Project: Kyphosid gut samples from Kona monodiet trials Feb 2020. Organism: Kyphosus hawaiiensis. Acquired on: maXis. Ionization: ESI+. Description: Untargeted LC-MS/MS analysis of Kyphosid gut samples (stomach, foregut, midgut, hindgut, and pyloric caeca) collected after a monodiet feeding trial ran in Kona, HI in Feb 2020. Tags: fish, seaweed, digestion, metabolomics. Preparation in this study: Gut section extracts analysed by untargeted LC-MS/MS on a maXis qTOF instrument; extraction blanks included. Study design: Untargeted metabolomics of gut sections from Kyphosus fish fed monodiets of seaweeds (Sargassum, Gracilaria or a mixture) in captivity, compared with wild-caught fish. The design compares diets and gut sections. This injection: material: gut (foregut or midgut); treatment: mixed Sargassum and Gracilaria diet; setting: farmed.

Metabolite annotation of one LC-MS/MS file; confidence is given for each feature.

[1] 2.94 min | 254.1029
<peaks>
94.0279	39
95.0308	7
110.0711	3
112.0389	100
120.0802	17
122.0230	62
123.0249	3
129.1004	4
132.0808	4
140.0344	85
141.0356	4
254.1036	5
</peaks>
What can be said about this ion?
Likely formula C12H15NO5 ([M+H]+, ion C12H16NO5+). Confidence 0.91.
Peak assignments: 254.1036 C12H16NO5+ (precursor); 140.0344 C6H6NO3+; 122.0230 C6H4NO2+; 120.0802 C8H10N+; 112.0389 C5H6NO2+; 94.0279 C5H4NO+

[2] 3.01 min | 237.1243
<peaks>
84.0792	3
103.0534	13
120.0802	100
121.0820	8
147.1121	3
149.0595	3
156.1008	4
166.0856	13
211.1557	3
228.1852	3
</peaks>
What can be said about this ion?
Likely formula C12H16N2O3 ([M+H]+, ion C12H17N2O3+). Confidence 0.97.
Peak assignments: 166.0856 C9H12NO2+ loss of C3H5NO; 120.0802 C8H10N+; 103.0534 C8H7+

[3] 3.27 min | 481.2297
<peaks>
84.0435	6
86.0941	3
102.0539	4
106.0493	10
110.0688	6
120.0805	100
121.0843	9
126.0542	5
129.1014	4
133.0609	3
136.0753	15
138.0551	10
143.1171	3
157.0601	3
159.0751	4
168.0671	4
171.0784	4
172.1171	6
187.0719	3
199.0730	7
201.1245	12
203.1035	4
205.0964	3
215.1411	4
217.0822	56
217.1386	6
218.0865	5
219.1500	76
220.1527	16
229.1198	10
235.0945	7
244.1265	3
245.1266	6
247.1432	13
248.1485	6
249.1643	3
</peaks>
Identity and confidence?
Composition C22H33N4O8+; not identified further. Confidence 0.99.
Peak assignments: 247.1432 C14H19N2O2+; 245.1266 C14H17N2O2+; 201.1245 C12H15N3+•; 138.0551 C7H8NO2+; 136.0753 C8H10NO+; 129.1014 C6H13N2O+; 126.0542 C6H8NO2+; 120.0805 C8H10N+; 106.0493 C3H8NO3+; 84.0435 C4H6NO+
